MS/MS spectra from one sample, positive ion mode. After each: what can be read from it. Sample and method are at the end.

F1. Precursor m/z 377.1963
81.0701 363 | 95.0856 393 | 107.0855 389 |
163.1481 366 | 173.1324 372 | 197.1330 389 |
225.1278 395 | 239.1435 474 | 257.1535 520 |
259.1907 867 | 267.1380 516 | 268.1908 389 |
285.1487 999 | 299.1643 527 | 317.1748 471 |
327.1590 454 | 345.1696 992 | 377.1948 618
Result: Ion formula C21H29O6+; adduct and structure open. Likely class: Prenol lipids. (p = 1.00). Observed at 9.7 min.
Assigned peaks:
  m/z 81.0701 C6H9+
  m/z 95.0856 C7H11+
  m/z 107.0855 C8H11+
  m/z 163.1481 C12H19+
  m/z 173.1324 C13H17+
  m/z 197.1330 C15H17+
  m/z 225.1278 C16H17O+
  m/z 239.1435 C17H19O+
  m/z 257.1535 C17H21O2+
  m/z 267.1380 C18H19O2+
  m/z 285.1487 C18H21O3+ (C3H8O3 lost)
  m/z 299.1643 C19H23O3+ (C2H6O3 lost)
  m/z 317.1748 C19H25O4+ (C2H4O2 lost)
  m/z 327.1590 C20H23O4+ (CH6O2 lost)
  m/z 345.1696 C20H25O5+ (CH4O lost)
  m/z 377.1948 precursor

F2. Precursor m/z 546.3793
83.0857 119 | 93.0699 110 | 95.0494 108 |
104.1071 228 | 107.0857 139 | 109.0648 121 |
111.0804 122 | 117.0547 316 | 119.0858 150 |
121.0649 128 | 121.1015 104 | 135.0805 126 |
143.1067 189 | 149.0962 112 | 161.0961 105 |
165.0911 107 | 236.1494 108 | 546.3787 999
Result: Ion formula probably C32H52NO6+. (p = 0.81). Observed at 9.8 min.
Assigned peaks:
  m/z 83.0857 C6H11+
  m/z 93.0699 C7H9+
  m/z 95.0494 C6H7O+
  m/z 104.1071 C5H14NO+
  m/z 107.0857 C8H11+
  m/z 109.0648 C7H9O+
  m/z 111.0804 C7H11O+
  m/z 117.0547 C5H9O3+
  m/z 119.0858 C9H11+
  m/z 121.0649 C8H9O+
  m/z 121.1015 C9H13+
  m/z 135.0805 C9H11O+
  m/z 143.1067 C8H15O2+
  m/z 149.0962 C10H13O+
  m/z 161.0961 C11H13O+
  m/z 165.0911 C10H13O2+
  m/z 236.1494 C10H22NO5+
  m/z 546.3787 precursor

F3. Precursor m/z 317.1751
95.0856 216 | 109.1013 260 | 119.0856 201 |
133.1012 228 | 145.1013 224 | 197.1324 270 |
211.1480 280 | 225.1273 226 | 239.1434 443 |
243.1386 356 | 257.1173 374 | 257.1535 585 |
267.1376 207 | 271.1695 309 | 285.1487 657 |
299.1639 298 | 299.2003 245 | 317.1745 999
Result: Ion formula C19H25O4+; adduct and structure open. (p = 1.00) Possibly an in-source product of F1. Observed at 9.8 min.
Assigned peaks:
  m/z 95.0856 C7H11+
  m/z 109.1013 C8H13+
  m/z 119.0856 C9H11+
  m/z 133.1012 C10H13+
  m/z 145.1013 C11H13+
  m/z 197.1324 C15H17+
  m/z 211.1480 C16H19+
  m/z 225.1273 C16H17O+ (C3H8O3 lost)
  m/z 239.1434 C17H19O+ (C2H6O3 lost)
  m/z 243.1386 C16H19O2+ (C3H6O2 lost)
  m/z 257.1173 C16H17O3+ (C3H8O lost)
  m/z 257.1535 C17H21O2+ (C2H4O2 lost)
  m/z 267.1376 C18H19O2+ (CH6O2 lost)
  m/z 271.1695 C18H23O2+ (CH2O2 lost)
  m/z 285.1487 C18H21O3+ (CH4O lost)
  m/z 299.1639 C19H23O3+ (H2O lost)
  m/z 317.1745 precursor

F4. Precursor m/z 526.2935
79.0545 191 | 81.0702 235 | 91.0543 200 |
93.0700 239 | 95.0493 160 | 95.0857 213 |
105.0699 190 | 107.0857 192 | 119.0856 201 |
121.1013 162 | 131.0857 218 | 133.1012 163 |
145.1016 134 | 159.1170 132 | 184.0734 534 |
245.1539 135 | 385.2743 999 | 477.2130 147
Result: Ion formula C27H45NO7P+; adduct and structure open. (p = 0.99). Observed at 9.8 min.
Assigned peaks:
  m/z 79.0545 C6H7+
  m/z 81.0702 C6H9+
  m/z 91.0543 C7H7+
  m/z 93.0700 C7H9+
  m/z 95.0493 C6H7O+
  m/z 95.0857 C7H11+
  m/z 105.0699 C8H9+
  m/z 107.0857 C8H11+
  m/z 119.0856 C9H11+
  m/z 121.1013 C9H13+
  m/z 131.0857 C10H11+
  m/z 133.1012 C10H13+
  m/z 145.1016 C11H13+
  m/z 159.1170 C12H15+
  m/z 184.0734 C5H15NO4P+
  m/z 245.1539 C16H21O2+
  m/z 385.2743 C25H37O3+

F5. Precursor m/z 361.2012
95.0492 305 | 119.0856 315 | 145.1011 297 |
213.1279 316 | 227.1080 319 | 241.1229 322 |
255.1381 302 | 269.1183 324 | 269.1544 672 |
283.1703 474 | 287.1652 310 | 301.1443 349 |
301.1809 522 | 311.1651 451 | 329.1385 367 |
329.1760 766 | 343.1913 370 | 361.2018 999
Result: Ion formula C21H29O5+; adduct and structure open. (p = 1.00). Observed at 9.8 min.
Assigned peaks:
  m/z 95.0492 C6H7O+
  m/z 119.0856 C9H11+
  m/z 145.1011 C11H13+
  m/z 213.1279 C15H17O+
  m/z 241.1229 C16H17O2+
  m/z 255.1381 C17H19O2+
  m/z 269.1544 C18H21O2+ (C3H8O3 lost)
  m/z 283.1703 C19H23O2+ (C2H6O3 lost)
  m/z 287.1652 C18H23O3+ (C3H6O2 lost)
  m/z 301.1443 C18H21O4+ (C3H8O lost)
  m/z 301.1809 C19H25O3+ (C2H4O2 lost)
  m/z 311.1651 C20H23O3+ (CH6O2 lost)
  m/z 329.1760 C20H25O4+ (CH4O lost)
  m/z 343.1913 C21H27O4+ (H2O lost)
  m/z 361.2018 precursor

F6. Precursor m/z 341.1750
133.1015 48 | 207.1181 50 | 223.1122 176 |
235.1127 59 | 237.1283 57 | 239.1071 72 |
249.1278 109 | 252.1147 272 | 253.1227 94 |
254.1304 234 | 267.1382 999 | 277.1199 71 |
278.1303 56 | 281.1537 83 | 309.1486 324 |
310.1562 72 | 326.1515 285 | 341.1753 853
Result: Ion formula C21H25O4+; adduct and structure open. (p = 0.99). Observed at 9.8 min.
Assigned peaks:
  m/z 133.1015 C10H13+
  m/z 223.1122 C16H15O+
  m/z 235.1127 C17H15O+
  m/z 237.1283 C17H17O+
  m/z 239.1071 C16H15O2+
  m/z 249.1278 C18H17O+ (C3H8O3 lost)
  m/z 252.1147 C17H16O2+•
  m/z 253.1227 C17H17O2+ (C4H8O2 lost)
  m/z 254.1304 C17H18O2+•
  m/z 267.1382 C18H19O2+ (C3H6O2 lost)
  m/z 281.1537 C19H21O2+ (C2H4O2 lost)
  m/z 309.1486 C20H21O3+ (CH4O lost)
  m/z 326.1515 C20H22O4+•
  m/z 341.1753 precursor

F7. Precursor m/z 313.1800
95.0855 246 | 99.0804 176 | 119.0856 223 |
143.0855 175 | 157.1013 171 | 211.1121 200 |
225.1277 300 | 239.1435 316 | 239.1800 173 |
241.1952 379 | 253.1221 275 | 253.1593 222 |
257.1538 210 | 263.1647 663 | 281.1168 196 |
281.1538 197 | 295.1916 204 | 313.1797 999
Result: Ion formula C20H25O3+; adduct and structure open. (p = 1.00). Observed at 9.8 min.
Assigned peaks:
  m/z 95.0855 C7H11+
  m/z 99.0804 C6H11O+
  m/z 119.0856 C9H11+
  m/z 143.0855 C11H11+
  m/z 157.1013 C12H13+
  m/z 211.1121 C15H15O+
  m/z 225.1277 C16H17O+ (C4H8O2 lost)
  m/z 239.1435 C17H19O+ (C3H6O2 lost)
  m/z 239.1800 C18H23+ (C2H2O3 lost)
  m/z 241.1952 C18H25+ (C2O3 lost)
  m/z 253.1221 C17H17O2+ (C3H8O lost)
  m/z 253.1593 C18H21O+ (C2H4O2 lost)
  m/z 257.1538 C17H21O2+ (C3H4O lost)
  m/z 263.1647 C16H23O3+ (C4H2 lost)
  m/z 281.1538 C19H21O2+ (CH4O lost)
  m/z 313.1797 precursor

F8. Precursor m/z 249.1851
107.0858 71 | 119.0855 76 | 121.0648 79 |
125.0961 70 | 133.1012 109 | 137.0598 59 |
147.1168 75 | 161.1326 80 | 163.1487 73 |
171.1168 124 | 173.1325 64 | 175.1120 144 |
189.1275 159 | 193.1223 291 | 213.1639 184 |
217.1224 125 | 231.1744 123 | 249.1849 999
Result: Ion formula C16H25O2+; adduct and structure open. (p = 1.00). Observed at 9.8 min.
Assigned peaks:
  m/z 107.0858 C8H11+
  m/z 119.0855 C9H11+
  m/z 121.0648 C8H9O+
  m/z 125.0961 C8H13O+
  m/z 133.1012 C10H13+
  m/z 137.0598 C8H9O2+
  m/z 147.1168 C11H15+
  m/z 161.1326 C12H17+ (C4H8O2 lost)
  m/z 163.1487 C12H19+ (C4H6O2 lost)
  m/z 171.1168 C13H15+ (C3H10O2 lost)
  m/z 173.1325 C13H17+ (C3H8O2 lost)
  m/z 175.1120 C12H15O+ (C4H10O lost)
  m/z 189.1275 C13H17O+ (C3H8O lost)
  m/z 193.1223 C12H17O2+ (C4H8 lost)
  m/z 213.1639 C16H21+ (2 H2O lost)
  m/z 231.1744 C16H23O+ (H2O lost)
  m/z 249.1849 precursor

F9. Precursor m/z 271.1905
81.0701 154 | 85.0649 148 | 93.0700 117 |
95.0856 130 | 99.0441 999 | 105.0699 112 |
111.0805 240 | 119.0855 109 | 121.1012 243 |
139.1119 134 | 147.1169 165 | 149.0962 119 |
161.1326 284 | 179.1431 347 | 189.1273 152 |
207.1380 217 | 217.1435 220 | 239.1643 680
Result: C15H27O4+; most likely C15H26O4 as [M+H]+. No structure assigned. (p = 0.88). Observed at 9.8 min.
Assigned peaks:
  m/z 81.0701 C6H9+
  m/z 85.0649 C5H9O+
  m/z 93.0700 C7H9+
  m/z 95.0856 C7H11+
  m/z 99.0441 C5H7O2+
  m/z 105.0699 C8H9+
  m/z 111.0805 C7H11O+
  m/z 119.0855 C9H11+
  m/z 121.1012 C9H13+
  m/z 139.1119 C9H15O+
  m/z 147.1169 C11H15+
  m/z 149.0962 C10H13O+
  m/z 161.1326 C12H17+
  m/z 179.1431 C12H19O+ (C3H8O3 lost)
  m/z 189.1273 C13H17O+ (C2H10O3 lost)
  m/z 207.1380 C13H19O2+ (C2H8O2 lost)
  m/z 217.1435 C11H21O4+ (C4H6 lost)
  m/z 239.1643 C14H23O3+ (CH4O lost)

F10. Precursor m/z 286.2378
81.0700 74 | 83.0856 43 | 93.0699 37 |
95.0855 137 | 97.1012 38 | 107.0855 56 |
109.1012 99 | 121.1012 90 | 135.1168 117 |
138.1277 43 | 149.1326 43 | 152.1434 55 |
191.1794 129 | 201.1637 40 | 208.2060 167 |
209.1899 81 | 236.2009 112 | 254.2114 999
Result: Ion formula C16H32NO3+; adduct and structure open. (p = 1.00). Observed at 9.8 min.
Assigned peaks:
  m/z 81.0700 C6H9+
  m/z 83.0856 C6H11+
  m/z 95.0855 C7H11+
  m/z 107.0855 C8H11+
  m/z 109.1012 C8H13+
  m/z 121.1012 C9H13+
  m/z 135.1168 C10H15+
  m/z 138.1277 C9H16N+
  m/z 149.1326 C11H17+
  m/z 152.1434 C10H18N+
  m/z 191.1794 C14H23+ (C2H9NO3 lost)
  m/z 201.1637 C15H21+ (CH11NO3 lost)
  m/z 208.2060 C14H26N+ (C2H6O3 lost)
  m/z 209.1899 C14H25O+ (C2H7NO2 lost)
  m/z 236.2009 C15H26NO+ (CH6O2 lost)
  m/z 254.2114 C15H28NO2+ (CH4O lost)

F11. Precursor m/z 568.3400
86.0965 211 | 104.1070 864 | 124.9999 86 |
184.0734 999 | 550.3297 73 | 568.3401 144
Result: lysophosphatidylcholine; LPC 22:6; C30H50NO7P; [M+H]+. Observed at 9.9 min.
Assigned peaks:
  m/z 86.0965 C5H12N+
  m/z 104.1070 C5H14NO+
  m/z 124.9999 C2H6O4P+
  m/z 184.0734 C5H15NO4P+
  m/z 550.3297 C30H49NO6P+ (H2O lost)
  m/z 568.3401 precursor

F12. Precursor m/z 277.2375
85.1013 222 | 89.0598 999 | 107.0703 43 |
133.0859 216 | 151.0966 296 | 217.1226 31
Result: Ion formula C15H33O4+; adduct and structure open. (p = 1.00). Observed at 9.9 min.
Assigned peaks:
  m/z 85.1013 C6H13+
  m/z 107.0703 C4H11O3+
  m/z 151.0966 C6H15O4+

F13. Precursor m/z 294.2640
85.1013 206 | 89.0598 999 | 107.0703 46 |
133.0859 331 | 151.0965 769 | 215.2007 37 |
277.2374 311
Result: C15H36NO4+; most likely C15H32O4 as [M+NH4]+. No structure assigned. Likely class: Organooxygen compounds. (p = 0.99). Observed at 9.9 min.
Assigned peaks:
  m/z 85.1013 C6H13+
  m/z 107.0703 C4H11O3+
  m/z 151.0965 C6H15O4+
  m/z 277.2374 C15H33O4+ (NH3 lost)
Possible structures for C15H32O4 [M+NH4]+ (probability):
  2-[2-(2-nonoxyethoxy)ethoxy]ethanol, CCCCCCCCCOCCOCCOCCO (0.45)
  2-[2-[2-(7-methyloctoxy)ethoxy]ethoxy]ethanol, CC(C)CCCCCCOCCOCCOCCO (0.04)
  not listed (0.51)

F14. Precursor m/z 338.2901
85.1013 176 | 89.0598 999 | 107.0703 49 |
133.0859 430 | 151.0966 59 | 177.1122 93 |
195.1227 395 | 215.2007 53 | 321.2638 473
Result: C17H40NO5+; most likely C17H36O5 as [M+NH4]+. No structure assigned. (p = 1.00). Observed at 9.9 min.
Assigned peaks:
  m/z 85.1013 C6H13+
  m/z 107.0703 C4H11O3+
  m/z 151.0966 C6H15O4+
  m/z 195.1227 C8H19O5+
  m/z 321.2638 C17H37O5+ (NH3 lost)
Possible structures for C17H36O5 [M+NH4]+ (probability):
  2-[2-[2-(2-nonoxyethoxy)ethoxy]ethoxy]ethanol, CCCCCCCCCOCCOCCOCCOCCO (0.34)
  2-[2-[2-[2-(7-methyloctoxy)ethoxy]ethoxy]ethoxy]ethanol, CC(C)CCCCCCOCCOCCOCCOCCO (0.06)
  not listed (0.60)

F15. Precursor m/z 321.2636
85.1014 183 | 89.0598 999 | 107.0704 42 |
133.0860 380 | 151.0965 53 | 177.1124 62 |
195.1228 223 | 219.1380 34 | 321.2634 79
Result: Ion formula C17H37O5+; adduct and structure open. (p = 1.00) Possibly an in-source product of F14. Observed at 9.9 min.
Assigned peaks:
  m/z 85.1014 C6H13+
  m/z 107.0704 C4H11O3+
  m/z 151.0965 C6H15O4+
  m/z 195.1228 C8H19O5+
  m/z 321.2634 precursor

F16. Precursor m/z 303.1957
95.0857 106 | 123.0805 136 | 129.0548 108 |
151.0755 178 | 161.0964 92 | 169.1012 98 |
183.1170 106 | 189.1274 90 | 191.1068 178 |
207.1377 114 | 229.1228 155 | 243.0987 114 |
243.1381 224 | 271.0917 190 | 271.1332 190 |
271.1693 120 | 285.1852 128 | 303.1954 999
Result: Ion formula C19H27O3+; adduct and structure open. (p = 1.00). Observed at 10.0 min.
Assigned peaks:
  m/z 95.0857 C7H11+
  m/z 123.0805 C8H11O+
  m/z 129.0548 C6H9O3+
  m/z 151.0755 C9H11O2+
  m/z 161.0964 C11H13O+
  m/z 169.1012 C13H13+
  m/z 183.1170 C14H15+
  m/z 189.1274 C13H17O+
  m/z 191.1068 C12H15O2+
  m/z 207.1377 C13H19O2+ (C6H8O lost)
  m/z 229.1228 C15H17O2+ (C4H10O lost)
  m/z 243.1381 C16H19O2+ (C3H8O lost)
  m/z 271.1693 C18H23O2+ (CH4O lost)
  m/z 285.1852 C19H25O2+ (H2O lost)
  m/z 303.1954 precursor

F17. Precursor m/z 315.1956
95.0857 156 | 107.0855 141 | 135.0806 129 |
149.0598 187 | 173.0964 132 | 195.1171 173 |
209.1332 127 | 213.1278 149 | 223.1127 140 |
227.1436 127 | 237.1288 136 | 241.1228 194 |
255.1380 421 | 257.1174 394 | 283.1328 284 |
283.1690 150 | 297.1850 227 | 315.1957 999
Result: Ion formula C20H27O3+; adduct and structure open. (p = 1.00). Observed at 10.0 min.
Assigned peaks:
  m/z 95.0857 C7H11+
  m/z 107.0855 C8H11+
  m/z 135.0806 C9H11O+
  m/z 149.0598 C9H9O2+
  m/z 173.0964 C12H13O+
  m/z 195.1171 C15H15+
  m/z 209.1332 C16H17+
  m/z 213.1278 C15H17O+
  m/z 227.1436 C16H19O+ (C4H8O2 lost)
  m/z 241.1228 C16H17O2+ (C4H10O lost)
  m/z 255.1380 C17H19O2+ (C3H8O lost)
  m/z 257.1174 C16H17O3+ (C4H10 lost)
  m/z 283.1690 C19H23O2+ (CH4O lost)
  m/z 297.1850 C20H25O2+ (H2O lost)
  m/z 315.1957 precursor

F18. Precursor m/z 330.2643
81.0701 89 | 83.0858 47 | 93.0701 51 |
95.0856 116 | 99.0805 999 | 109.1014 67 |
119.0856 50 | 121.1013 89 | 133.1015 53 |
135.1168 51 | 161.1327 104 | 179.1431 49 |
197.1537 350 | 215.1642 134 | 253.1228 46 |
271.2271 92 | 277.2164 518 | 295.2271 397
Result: C18H36NO4+; most likely C18H32O4 as [M+NH4]+. No structure assigned. (p = 0.95). Observed at 10.0 min.
Assigned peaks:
  m/z 81.0701 C6H9+
  m/z 83.0858 C6H11+
  m/z 93.0701 C7H9+
  m/z 95.0856 C7H11+
  m/z 99.0805 C6H11O+
  m/z 109.1014 C8H13+
  m/z 119.0856 C9H11+
  m/z 121.1013 C9H13+
  m/z 133.1015 C10H13+
  m/z 135.1168 C10H15+
  m/z 161.1327 C12H17+
  m/z 179.1431 C12H19O+
  m/z 197.1537 C12H21O2+
  m/z 215.1642 C12H23O3+
  m/z 271.2271 C16H31O3+ (C2H5NO lost)
  m/z 277.2164 C18H29O2+ (2 H2O + NH3 lost)
  m/z 295.2271 C18H31O3+ (H2O + NH3 lost)

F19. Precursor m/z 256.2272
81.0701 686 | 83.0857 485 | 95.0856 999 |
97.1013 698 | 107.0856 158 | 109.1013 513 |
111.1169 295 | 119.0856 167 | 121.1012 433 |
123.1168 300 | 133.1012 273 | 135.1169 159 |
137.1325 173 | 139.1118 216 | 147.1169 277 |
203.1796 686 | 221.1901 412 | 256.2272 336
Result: Ion formula C15H30NO2+; adduct and structure open. (p = 0.99). Observed at 10.0 min.
Assigned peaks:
  m/z 81.0701 C6H9+
  m/z 83.0857 C6H11+
  m/z 95.0856 C7H11+
  m/z 97.1013 C7H13+
  m/z 107.0856 C8H11+
  m/z 109.1013 C8H13+
  m/z 111.1169 C8H15+
  m/z 119.0856 C9H11+
  m/z 121.1012 C9H13+
  m/z 123.1168 C9H15+
  m/z 133.1012 C10H13+
  m/z 135.1169 C10H15+
  m/z 137.1325 C10H17+
  m/z 139.1118 C9H15O+
  m/z 203.1796 C15H23+ (2 H2O + NH3 lost)
  m/z 221.1901 C15H25O+ (H2O + NH3 lost)
  m/z 256.2272 precursor

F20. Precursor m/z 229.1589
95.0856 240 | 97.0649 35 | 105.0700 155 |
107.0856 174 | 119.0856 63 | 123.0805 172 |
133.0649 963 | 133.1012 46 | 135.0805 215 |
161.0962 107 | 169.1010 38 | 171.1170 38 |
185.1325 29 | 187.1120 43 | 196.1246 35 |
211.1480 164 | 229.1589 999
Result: Ion formula C16H21O+; adduct and structure open. (p = 0.99). Observed at 10.1 min.
Assigned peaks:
  m/z 95.0856 C7H11+
  m/z 105.0700 C8H9+
  m/z 107.0856 C8H11+
  m/z 119.0856 C9H11+
  m/z 123.0805 C8H11O+
  m/z 133.0649 C9H9O+ (C7H12 lost)
  m/z 133.1012 C10H13+ (C6H8O lost)
  m/z 135.0805 C9H11O+ (C7H10 lost)
  m/z 161.0962 C11H13O+ (C5H8 lost)
  m/z 187.1120 C13H15O+ (C3H6 lost)
  m/z 211.1480 C16H19+ (H2O lost)
  m/z 229.1589 precursor

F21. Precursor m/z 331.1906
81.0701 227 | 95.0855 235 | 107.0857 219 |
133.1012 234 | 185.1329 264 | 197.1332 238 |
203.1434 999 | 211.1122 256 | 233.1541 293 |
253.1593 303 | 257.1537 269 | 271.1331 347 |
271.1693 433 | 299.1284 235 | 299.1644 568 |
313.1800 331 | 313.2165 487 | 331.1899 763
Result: Ion formula C20H27O4+; adduct and structure open. (p = 0.99). Observed at 10.1 min.
Assigned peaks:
  m/z 81.0701 C6H9+
  m/z 95.0855 C7H11+
  m/z 107.0857 C8H11+
  m/z 133.1012 C10H13+
  m/z 185.1329 C14H17+
  m/z 197.1332 C15H17+
  m/z 203.1434 C14H19O+
  m/z 211.1122 C15H15O+
  m/z 233.1541 C15H21O2+ (C5H6O2 lost)
  m/z 253.1593 C18H21O+ (C2H6O3 lost)
  m/z 257.1537 C17H21O2+ (C3H6O2 lost)
  m/z 271.1331 C17H19O3+ (C3H8O lost)
  m/z 271.1693 C18H23O2+ (C2H4O2 lost)
  m/z 299.1644 C19H23O3+ (CH4O lost)
  m/z 313.1800 C20H25O3+ (H2O lost)
  m/z 331.1899 precursor

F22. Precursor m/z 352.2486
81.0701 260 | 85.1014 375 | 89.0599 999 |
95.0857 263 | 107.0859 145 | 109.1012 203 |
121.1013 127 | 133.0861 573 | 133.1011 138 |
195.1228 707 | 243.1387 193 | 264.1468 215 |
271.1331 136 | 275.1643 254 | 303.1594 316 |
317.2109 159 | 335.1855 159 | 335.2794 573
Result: C20H34NO4+; most likely C20H30O4 as [M+NH4]+. No structure assigned. (p = 0.99). Observed at 10.1 min.
Assigned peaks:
  m/z 81.0701 C6H9+
  m/z 85.1014 C6H13+
  m/z 95.0857 C7H11+
  m/z 107.0859 C8H11+
  m/z 109.1012 C8H13+
  m/z 121.1013 C9H13+
  m/z 133.1011 C10H13+
  m/z 275.1643 C17H23O3+ (C3H11NO lost)
  m/z 317.2109 C20H29O3+ (H2O + NH3 lost)

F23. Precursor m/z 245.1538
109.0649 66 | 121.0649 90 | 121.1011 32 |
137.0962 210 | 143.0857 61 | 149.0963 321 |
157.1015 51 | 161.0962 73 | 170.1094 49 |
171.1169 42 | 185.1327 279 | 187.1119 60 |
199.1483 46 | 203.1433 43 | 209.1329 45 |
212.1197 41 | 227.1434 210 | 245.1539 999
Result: Ion formula C16H21O2+; adduct and structure open. (p = 1.00). Observed at 10.1 min.
Assigned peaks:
  m/z 109.0649 C7H9O+
  m/z 121.0649 C8H9O+
  m/z 121.1011 C9H13+
  m/z 137.0962 C9H13O+
  m/z 143.0857 C11H11+
  m/z 149.0963 C10H13O+ (C6H8O lost)
  m/z 157.1015 C12H13+ (C4H8O2 lost)
  m/z 161.0962 C11H13O+ (C5H8O lost)
  m/z 170.1094 C13H14+•
  m/z 171.1169 C13H15+ (C3H6O2 lost)
  m/z 185.1327 C14H17+ (C2H4O2 lost)
  m/z 187.1119 C13H15O+ (C3H6O lost)
  m/z 199.1483 C15H19+ (CH2O2 lost)
  m/z 203.1433 C14H19O+ (C2H2O lost)
  m/z 209.1329 C16H17+ (2 H2O lost)
  m/z 212.1197 C15H16O+•
  m/z 227.1434 C16H19O+ (H2O lost)
  m/z 245.1539 precursor

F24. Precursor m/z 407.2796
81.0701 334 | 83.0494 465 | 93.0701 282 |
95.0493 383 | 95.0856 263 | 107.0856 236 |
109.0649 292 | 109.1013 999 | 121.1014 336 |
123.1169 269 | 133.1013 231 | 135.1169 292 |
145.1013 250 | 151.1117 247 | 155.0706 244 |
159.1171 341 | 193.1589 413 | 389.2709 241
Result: Ion formula C24H39O5+; adduct and structure open. (p = 1.00). Observed at 10.1 min.
Assigned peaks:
  m/z 81.0701 C6H9+
  m/z 83.0494 C5H7O+
  m/z 93.0701 C7H9+
  m/z 95.0493 C6H7O+
  m/z 95.0856 C7H11+
  m/z 107.0856 C8H11+
  m/z 109.0649 C7H9O+
  m/z 109.1013 C8H13+
  m/z 121.1014 C9H13+
  m/z 123.1169 C9H15+
  m/z 133.1013 C10H13+
  m/z 135.1169 C10H15+
  m/z 145.1013 C11H13+
  m/z 151.1117 C10H15O+
  m/z 155.0706 C8H11O3+
  m/z 159.1171 C12H15+
  m/z 193.1589 C13H21O+

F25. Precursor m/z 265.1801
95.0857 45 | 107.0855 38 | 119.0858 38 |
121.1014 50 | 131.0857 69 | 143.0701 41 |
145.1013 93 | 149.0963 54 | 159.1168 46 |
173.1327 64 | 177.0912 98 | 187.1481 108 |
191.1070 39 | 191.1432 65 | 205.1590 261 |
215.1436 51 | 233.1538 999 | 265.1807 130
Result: Ion formula C16H25O3+; adduct and structure open. (p = 1.00). Observed at 10.2 min.
Assigned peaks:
  m/z 95.0857 C7H11+
  m/z 121.1014 C9H13+
  m/z 131.0857 C10H11+
  m/z 143.0701 C7H11O3+
  m/z 145.1013 C11H13+
  m/z 149.0963 C10H13O+
  m/z 159.1168 C12H15+
  m/z 173.1327 C13H17+ (C3H8O3 lost)
  m/z 177.0912 C11H13O2+ (C5H12O lost)
  m/z 187.1481 C14H19+ (C2H6O3 lost)
  m/z 191.1432 C13H19O+ (C3H6O2 lost)
  m/z 205.1590 C14H21O+ (C2H4O2 lost)
  m/z 215.1436 C15H19O+ (CH6O2 lost)
  m/z 233.1538 C15H21O2+ (CH4O lost)
  m/z 265.1807 precursor

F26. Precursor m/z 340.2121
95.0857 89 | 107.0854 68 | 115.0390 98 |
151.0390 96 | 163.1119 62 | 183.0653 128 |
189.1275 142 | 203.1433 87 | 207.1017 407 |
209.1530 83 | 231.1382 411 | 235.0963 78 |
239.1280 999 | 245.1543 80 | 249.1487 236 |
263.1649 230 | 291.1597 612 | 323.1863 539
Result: C18H30NO5+; most likely C18H26O5 as [M+NH4]+. No structure assigned. (p = 0.97). Observed at 10.2 min.
Assigned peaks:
  m/z 95.0857 C7H11+
  m/z 107.0854 C8H11+
  m/z 115.0390 C5H7O3+
  m/z 151.0390 C8H7O3+
  m/z 163.1119 C11H15O+
  m/z 183.0653 C9H11O4+
  m/z 189.1275 C13H17O+
  m/z 203.1433 C14H19O+
  m/z 207.1017 C12H15O3+
  m/z 209.1530 C13H21O2+
  m/z 231.1382 C15H19O2+
  m/z 239.1280 C13H19O4+
  m/z 245.1543 C16H21O2+ (C2H9NO3 lost)
  m/z 249.1487 C15H21O3+ (C3H9NO2 lost)
  m/z 263.1649 C16H23O3+ (C2H7NO2 lost)
  m/z 291.1597 C17H23O4+ (CH7NO lost)
  m/z 323.1863 C18H27O5+ (NH3 lost)

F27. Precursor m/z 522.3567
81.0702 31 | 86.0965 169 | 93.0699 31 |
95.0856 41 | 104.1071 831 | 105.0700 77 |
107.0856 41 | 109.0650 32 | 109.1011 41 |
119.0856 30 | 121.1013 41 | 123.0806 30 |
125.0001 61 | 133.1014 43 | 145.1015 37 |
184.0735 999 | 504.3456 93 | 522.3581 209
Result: LPC 18:1, C26H52NO7P, [M+H]+; lysophosphatidylcholine by its class-specific fragments. The chain is known only by its carbons and double bonds. Observed at 10.2 min.
Assigned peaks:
  m/z 86.0965 C5H12N+
  m/z 95.0856 C7H11+
  m/z 104.1071 C5H14NO+
  m/z 105.0700 C8H9+
  m/z 107.0856 C8H11+
  m/z 109.1011 C8H13+
  m/z 121.1013 C9H13+
  m/z 125.0001 C2H6O4P+
  m/z 133.1014 C10H13+
  m/z 184.0735 C5H15NO4P+
  m/z 504.3456 C26H51NO6P+ (H2O lost)
  m/z 522.3581 precursor

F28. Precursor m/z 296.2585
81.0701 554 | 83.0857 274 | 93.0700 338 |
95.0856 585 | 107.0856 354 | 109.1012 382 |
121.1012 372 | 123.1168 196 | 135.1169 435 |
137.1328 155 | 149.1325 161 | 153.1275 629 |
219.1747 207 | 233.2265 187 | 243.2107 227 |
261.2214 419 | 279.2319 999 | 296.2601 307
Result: Ion formula C18H34NO2+; adduct and structure open. (p = 1.00). Observed at 10.2 min.
Assigned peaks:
  m/z 81.0701 C6H9+
  m/z 83.0857 C6H11+
  m/z 93.0700 C7H9+
  m/z 95.0856 C7H11+
  m/z 107.0856 C8H11+
  m/z 109.1012 C8H13+
  m/z 121.1012 C9H13+
  m/z 123.1168 C9H15+
  m/z 135.1169 C10H15+
  m/z 137.1328 C10H17+
  m/z 149.1325 C11H17+
  m/z 153.1275 C10H17O+
  m/z 219.1747 C15H23O+ (C3H11NO lost)
  m/z 233.2265 C17H29+ (CH5NO2 lost)
  m/z 243.2107 C18H27+ (2 H2O + NH3 lost)
  m/z 261.2214 C18H29O+ (H2O + NH3 lost)
  m/z 279.2319 C18H31O2+ (NH3 lost)
  m/z 296.2601 precursor

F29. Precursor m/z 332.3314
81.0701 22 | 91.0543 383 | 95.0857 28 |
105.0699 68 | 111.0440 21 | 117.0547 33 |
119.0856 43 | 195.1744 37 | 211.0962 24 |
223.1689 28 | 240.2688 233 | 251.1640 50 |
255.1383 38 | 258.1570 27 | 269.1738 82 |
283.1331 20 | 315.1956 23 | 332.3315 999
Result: Ion formula C23H42N+; adduct and structure open. Likely class: Benzene and substituted derivatives. (p = 0.99). Observed at 10.2 min.
Assigned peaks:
  m/z 81.0701 C6H9+
  m/z 91.0543 C7H7+
  m/z 95.0857 C7H11+
  m/z 105.0699 C8H9+
  m/z 119.0856 C9H11+
  m/z 240.2688 C16H34N+ (C7H8 lost)
  m/z 332.3315 precursor

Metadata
Source given for the study: Ocean Environmental Samples
MS platform: Q Exactive
Sample metadata: method: Q Exactive LC-MS
Title: 220420 PlumesBlooms EnvMetabOrbi
MassIVE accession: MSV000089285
